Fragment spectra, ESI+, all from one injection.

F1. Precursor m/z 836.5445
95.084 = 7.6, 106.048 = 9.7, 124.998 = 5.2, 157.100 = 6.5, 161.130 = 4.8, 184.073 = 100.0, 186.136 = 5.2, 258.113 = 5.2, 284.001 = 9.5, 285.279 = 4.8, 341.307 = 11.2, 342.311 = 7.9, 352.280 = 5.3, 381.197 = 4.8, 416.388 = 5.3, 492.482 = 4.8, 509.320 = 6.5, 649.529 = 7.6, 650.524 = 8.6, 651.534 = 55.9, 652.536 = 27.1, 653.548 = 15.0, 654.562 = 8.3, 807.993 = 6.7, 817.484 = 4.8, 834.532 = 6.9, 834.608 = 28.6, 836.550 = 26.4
phosphatidylserine; PS 40:6; C46H78NO10P; [M+H]+. Elutes at 8.3 min.
Peak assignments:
- 106.048 C3H8NO3+
- 157.100 C12H13+
- 285.279 C18H37O2+
- 341.307 C24H39N+•
- 416.388 C28H50NO+
- 649.529 C40H74O4P+ loss of C6H5NO6
- 650.524 C39H73NO4P+ loss of C7H6O6
- 653.548 C43H73O4+ loss of C3H6NO6P

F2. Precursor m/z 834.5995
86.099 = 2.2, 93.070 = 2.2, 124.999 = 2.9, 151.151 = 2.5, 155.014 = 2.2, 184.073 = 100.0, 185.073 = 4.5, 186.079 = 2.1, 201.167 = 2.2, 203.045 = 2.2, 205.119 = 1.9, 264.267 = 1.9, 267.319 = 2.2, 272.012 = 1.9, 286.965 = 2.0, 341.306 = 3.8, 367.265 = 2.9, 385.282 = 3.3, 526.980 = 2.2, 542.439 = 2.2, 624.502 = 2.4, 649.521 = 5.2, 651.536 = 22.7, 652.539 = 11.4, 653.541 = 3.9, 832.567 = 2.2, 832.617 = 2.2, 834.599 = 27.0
Level 3: PC 40:6 | C48H84NO8P | [M+H]+. Elutes at 8.5 min.
Peak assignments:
- 184.073 C5H15NO4P+
- 834.599 C48H85NO8P+ (precursor)

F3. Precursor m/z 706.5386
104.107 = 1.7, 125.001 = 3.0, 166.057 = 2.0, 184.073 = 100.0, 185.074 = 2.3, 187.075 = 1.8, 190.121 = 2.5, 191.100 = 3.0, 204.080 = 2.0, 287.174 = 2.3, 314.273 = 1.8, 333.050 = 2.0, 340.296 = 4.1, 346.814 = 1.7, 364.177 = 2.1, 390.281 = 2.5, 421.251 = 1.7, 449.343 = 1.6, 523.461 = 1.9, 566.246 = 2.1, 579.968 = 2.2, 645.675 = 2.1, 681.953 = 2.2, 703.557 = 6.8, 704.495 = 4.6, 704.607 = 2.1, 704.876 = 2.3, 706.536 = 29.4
Level 3: PC 30:0 | C38H76NO8P | [M+H]+. Elutes at 8.3 min.
Peak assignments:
- 184.073 C5H15NO4P+
- 706.536 C38H77NO8P+ (precursor)

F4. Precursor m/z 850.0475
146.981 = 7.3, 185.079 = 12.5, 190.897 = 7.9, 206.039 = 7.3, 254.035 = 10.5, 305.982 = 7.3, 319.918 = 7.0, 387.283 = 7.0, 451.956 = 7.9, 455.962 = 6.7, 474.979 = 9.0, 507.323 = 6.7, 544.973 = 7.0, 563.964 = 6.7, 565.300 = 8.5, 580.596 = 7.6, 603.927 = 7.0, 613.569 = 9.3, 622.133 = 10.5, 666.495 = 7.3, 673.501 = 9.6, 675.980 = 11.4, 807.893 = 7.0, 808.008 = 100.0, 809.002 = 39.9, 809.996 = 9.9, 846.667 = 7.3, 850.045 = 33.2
Not annotated. Elutes at 8.6 min.

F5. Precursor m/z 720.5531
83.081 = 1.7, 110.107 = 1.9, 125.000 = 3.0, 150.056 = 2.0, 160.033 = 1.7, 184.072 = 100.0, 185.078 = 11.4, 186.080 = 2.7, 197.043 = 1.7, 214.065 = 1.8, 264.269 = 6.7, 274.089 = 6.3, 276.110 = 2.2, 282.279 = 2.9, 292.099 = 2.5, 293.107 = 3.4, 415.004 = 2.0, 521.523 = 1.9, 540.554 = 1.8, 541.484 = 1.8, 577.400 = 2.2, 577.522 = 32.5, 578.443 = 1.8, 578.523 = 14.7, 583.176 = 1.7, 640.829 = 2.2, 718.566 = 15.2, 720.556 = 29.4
Fragments are those of a phosphatidylcholine. Mass fits PC 31:0, C39H78NO8P, as [M+H]+. Sum composition; the individual chains are not resolved. Elutes at 8.6 min.
Peak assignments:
- 184.072 C5H15NO4P+
- 264.269 C18H34N+
- 720.556 C39H79NO8P+ (precursor)

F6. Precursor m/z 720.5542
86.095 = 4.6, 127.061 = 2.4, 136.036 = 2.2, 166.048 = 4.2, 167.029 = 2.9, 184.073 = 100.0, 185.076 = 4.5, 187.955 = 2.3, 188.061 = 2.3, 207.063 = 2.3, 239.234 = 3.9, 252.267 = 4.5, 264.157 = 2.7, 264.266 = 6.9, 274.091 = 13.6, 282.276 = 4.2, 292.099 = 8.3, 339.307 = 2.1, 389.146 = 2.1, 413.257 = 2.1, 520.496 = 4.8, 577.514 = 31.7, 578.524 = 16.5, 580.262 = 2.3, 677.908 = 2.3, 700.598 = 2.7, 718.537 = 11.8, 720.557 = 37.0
Fragments are those of a phosphatidylcholine. Mass fits PC 31:0, C39H78NO8P, as [M+H]+. Elutes at 8.3 min.
Peak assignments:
- 166.048 C8H8NO3+
- 184.073 C5H15NO4P+
- 252.267 C17H34N+
- 264.266 C18H34N+
- 577.514 C37H69O4+ loss of C2H10NO4P
- 578.524 C33H73NO4P+ loss of C6H6O4
- 720.557 C39H79NO8P+ (precursor)

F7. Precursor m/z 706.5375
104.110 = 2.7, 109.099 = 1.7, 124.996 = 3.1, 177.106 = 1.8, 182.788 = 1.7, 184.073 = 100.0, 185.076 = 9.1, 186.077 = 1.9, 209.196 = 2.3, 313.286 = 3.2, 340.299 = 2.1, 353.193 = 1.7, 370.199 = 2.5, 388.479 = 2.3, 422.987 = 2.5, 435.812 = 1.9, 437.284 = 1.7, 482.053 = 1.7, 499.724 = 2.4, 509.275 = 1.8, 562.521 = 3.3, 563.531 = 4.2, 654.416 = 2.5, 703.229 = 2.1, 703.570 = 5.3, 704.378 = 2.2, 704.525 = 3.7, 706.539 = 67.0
PC 30:0, C38H76NO8P, [M+H]+; phosphatidylcholine by its class-specific fragments. Only the total of carbons and double bonds is known. Elutes at 8.3 min.
Peak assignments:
- 184.073 C5H15NO4P+
- 706.539 C38H77NO8P+ (precursor)

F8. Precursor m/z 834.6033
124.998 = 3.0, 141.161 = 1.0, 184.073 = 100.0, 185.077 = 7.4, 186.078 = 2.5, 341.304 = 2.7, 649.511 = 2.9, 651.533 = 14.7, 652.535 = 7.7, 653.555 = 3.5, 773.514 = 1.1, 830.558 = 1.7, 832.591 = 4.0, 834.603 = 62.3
phosphatidylcholine; PC 40:6; C48H84NO8P; [M+H]+. Elutes at 8.8 min.
Peak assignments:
- 184.073 C5H15NO4P+
- 834.603 C48H85NO8P+ (precursor)

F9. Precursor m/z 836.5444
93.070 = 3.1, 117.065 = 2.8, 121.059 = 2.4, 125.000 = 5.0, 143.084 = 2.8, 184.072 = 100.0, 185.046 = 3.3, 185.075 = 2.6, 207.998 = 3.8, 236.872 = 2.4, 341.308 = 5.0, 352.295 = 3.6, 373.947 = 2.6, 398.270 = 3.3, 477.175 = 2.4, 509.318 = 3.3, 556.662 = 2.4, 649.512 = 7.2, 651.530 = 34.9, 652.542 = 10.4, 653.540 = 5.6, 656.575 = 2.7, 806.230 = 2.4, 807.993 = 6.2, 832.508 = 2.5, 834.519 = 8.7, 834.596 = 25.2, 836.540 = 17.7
[M+H]+ of PS 40:6, C46H78NO10P (rule-based lipid annotation). Elutes at 8.4 min.
Peak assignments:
- 652.542 C39H75NO4P+ loss of C7H4O6
- 836.540 C46H79NO10P+ (precursor)

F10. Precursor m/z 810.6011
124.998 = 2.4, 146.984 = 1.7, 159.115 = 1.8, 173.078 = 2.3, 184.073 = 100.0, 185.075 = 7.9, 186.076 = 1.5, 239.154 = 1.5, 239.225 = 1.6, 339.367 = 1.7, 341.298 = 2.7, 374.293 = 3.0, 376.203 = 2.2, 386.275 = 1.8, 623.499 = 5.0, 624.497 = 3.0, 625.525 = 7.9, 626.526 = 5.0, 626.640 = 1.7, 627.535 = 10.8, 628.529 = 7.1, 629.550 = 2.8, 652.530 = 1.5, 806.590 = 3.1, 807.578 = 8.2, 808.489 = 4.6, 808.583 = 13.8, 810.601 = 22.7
[M+H]+ of PC 38:4, C46H84NO8P (rule-based lipid annotation). Elutes at 8.6 min.
Peak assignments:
- 184.073 C5H15NO4P+
- 623.499 C34H72O7P+ loss of C12H13NO
- 628.529 C40H70NO4+ loss of C6H15O4P
- 810.601 C46H85NO8P+ (precursor)

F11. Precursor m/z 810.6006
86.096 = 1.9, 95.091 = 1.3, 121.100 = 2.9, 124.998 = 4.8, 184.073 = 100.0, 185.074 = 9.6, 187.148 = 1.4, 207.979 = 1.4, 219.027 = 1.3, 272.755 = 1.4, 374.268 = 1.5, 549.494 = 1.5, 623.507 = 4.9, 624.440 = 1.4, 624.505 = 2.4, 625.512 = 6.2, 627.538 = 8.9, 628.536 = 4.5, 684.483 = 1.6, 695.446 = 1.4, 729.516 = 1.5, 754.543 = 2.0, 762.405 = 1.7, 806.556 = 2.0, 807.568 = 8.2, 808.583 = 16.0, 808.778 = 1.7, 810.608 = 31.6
Level 3: PC 38:4 | C46H84NO8P | [M+H]+. Elutes at 8.7 min.
Peak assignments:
- 124.998 C2H6O4P+
- 184.073 C5H15NO4P+
- 628.536 C37H75NO4P+ loss of C9H10O4

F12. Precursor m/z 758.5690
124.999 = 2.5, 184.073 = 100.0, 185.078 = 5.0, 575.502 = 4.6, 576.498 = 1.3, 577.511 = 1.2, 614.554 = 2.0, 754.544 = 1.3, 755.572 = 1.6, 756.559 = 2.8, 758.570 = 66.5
phosphatidylcholine; PC 34:2; C42H80NO8P; [M+H]+. Elutes at 8.6 min.
Peak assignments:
- 184.073 C5H15NO4P+
- 575.502 C37H67O4+ loss of C5H14NO4P
- 758.570 C42H81NO8P+ (precursor)

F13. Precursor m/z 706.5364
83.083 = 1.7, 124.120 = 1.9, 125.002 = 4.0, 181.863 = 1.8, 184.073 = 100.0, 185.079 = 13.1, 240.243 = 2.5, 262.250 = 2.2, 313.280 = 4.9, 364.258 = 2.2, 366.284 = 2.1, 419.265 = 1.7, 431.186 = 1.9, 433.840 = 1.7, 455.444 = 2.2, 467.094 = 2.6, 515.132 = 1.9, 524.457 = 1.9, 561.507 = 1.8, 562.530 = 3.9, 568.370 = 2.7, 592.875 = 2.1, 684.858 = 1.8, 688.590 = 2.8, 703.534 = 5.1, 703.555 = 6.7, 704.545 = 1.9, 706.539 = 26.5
phosphatidylcholine; PC 30:0; C38H76NO8P; [M+H]+. Elutes at 8.4 min.
Peak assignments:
- 184.073 C5H15NO4P+
- 706.539 C38H77NO8P+ (precursor)

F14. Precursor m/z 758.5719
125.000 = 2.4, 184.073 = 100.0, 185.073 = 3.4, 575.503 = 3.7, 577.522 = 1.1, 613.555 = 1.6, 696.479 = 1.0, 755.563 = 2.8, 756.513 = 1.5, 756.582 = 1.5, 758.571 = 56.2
Lipid: PC 34:2 (C42H80NO8P, [M+H]+). Elutes at 8.6 min.
Peak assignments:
- 184.073 C5H15NO4P+
- 758.571 C42H81NO8P+ (precursor)

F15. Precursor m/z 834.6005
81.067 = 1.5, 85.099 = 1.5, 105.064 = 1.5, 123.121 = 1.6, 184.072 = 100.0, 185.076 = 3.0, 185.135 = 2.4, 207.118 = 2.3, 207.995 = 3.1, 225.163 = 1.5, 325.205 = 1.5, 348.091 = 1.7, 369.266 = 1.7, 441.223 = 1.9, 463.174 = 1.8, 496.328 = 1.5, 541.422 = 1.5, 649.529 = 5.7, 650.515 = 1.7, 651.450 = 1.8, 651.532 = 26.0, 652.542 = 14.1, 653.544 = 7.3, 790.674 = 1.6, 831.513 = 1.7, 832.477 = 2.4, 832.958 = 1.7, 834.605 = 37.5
Lipid: PC 40:6 (C48H84NO8P, [M+H]+). Elutes at 8.6 min.
Peak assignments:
- 184.072 C5H15NO4P+
- 834.605 C48H85NO8P+ (precursor)

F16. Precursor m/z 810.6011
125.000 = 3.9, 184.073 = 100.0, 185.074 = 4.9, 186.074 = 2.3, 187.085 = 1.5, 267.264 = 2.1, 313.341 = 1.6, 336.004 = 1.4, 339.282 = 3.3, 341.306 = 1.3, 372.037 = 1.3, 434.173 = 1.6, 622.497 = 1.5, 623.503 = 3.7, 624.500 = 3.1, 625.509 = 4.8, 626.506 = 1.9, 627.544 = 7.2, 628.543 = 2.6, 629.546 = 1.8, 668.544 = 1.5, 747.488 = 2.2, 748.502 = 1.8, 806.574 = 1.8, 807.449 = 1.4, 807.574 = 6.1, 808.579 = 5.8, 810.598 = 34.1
Level 3: PC 38:4 | C46H84NO8P | [M+H]+. Elutes at 8.7 min.
Peak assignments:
- 184.073 C5H15NO4P+
- 810.598 C46H85NO8P+ (precursor)

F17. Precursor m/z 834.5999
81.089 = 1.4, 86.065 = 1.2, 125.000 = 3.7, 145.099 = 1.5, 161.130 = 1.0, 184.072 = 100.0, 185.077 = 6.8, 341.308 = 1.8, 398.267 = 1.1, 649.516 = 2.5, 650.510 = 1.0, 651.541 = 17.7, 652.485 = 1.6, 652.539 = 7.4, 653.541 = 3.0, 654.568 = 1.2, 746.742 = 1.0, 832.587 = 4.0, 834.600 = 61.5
[M+H]+ of PC 40:6, C48H84NO8P (rule-based lipid annotation). Elutes at 8.8 min.
Peak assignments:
- 184.072 C5H15NO4P+
- 834.600 C48H85NO8P+ (precursor)

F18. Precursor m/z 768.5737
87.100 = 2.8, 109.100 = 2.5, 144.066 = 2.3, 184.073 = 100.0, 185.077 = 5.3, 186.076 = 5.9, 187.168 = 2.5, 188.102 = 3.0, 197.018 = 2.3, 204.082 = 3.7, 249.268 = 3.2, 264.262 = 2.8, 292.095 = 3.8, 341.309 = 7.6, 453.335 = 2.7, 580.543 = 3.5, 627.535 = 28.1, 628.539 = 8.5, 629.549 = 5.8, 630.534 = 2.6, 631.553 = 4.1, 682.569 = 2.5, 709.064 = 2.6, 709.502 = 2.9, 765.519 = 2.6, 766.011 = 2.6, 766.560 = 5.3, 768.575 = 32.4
No confident match or formula. Elutes at 8.7 min.

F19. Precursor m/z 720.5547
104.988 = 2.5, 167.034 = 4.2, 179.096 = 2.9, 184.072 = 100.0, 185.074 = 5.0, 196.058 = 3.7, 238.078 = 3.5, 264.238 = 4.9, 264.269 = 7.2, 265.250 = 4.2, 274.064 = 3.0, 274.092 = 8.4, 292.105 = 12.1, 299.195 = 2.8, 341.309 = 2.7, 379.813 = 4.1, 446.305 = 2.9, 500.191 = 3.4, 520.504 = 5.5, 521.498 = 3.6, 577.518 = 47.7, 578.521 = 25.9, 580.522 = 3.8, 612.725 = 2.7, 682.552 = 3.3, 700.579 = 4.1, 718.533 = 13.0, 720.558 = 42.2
Level 3: PC 31:0 | C39H78NO8P | [M+H]+. Sum composition; the individual chains are not resolved. Elutes at 8.4 min.
Peak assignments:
- 167.034 C8H7O4+
- 184.072 C5H15NO4P+
- 264.269 C18H34N+
- 265.250 C18H33O+
- 520.504 C34H66NO2+
- 577.518 C37H69O4+ loss of C2H10NO4P
- 578.521 C33H73NO4P+ loss of C6H6O4
- 720.558 C39H79NO8P+ (precursor)

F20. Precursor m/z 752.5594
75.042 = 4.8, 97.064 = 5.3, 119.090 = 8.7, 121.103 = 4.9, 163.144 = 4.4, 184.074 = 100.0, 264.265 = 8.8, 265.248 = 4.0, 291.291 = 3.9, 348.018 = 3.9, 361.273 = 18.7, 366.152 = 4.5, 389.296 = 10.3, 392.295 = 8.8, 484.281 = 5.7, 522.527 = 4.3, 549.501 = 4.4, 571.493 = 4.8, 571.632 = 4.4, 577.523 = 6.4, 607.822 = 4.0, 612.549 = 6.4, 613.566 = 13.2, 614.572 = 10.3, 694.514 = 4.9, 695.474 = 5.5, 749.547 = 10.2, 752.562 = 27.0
Ion formula probably C43H79NO7P+. Elutes at 8.2 min.
Peak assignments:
- 97.064 C6H9O+
- 184.074 C5H15NO4P+
- 361.273 C23H37O3+
- 392.295 C27H38NO+
- 484.281 C25H43NO6P+
- 694.514 C40H73NO6P+ loss of C3H6O
- 752.562 C43H79NO7P+ (precursor)

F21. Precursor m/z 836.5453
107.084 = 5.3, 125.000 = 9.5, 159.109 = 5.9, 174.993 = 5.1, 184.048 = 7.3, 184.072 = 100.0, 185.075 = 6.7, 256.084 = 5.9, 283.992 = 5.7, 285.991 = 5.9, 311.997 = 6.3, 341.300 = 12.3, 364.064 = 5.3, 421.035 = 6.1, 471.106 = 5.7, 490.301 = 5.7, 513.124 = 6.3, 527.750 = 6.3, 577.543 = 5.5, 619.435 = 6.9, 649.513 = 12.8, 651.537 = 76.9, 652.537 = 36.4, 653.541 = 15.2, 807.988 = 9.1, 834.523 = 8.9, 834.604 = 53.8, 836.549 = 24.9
[M+H]+ of PS 40:6, C46H78NO10P (rule-based lipid annotation). Elutes at 8.4 min.

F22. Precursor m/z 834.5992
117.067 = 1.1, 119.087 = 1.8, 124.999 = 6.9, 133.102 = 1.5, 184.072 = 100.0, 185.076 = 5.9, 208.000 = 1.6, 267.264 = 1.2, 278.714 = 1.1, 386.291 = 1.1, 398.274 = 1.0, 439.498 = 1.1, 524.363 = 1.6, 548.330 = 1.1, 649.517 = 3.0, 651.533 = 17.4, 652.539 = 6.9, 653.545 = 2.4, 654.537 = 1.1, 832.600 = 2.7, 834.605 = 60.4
[M+H]+ of PC 40:6, C48H84NO8P (rule-based lipid annotation). Elutes at 8.7 min.
Peak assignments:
- 124.999 C2H6O4P+
- 184.072 C5H15NO4P+
- 651.533 C43H71O4+ loss of C5H14NO4P

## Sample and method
Sample origin: Mus musculus
Mass spectrometer: Bruker impact HD (Q-TOF)
Study design: Untargeted metabolomics of maternal and fetal samples from mice at embryonic day 15.5 in a maternal immune stimulation (MIA) pregnancy model.
Time: embryonic day 15.5
Data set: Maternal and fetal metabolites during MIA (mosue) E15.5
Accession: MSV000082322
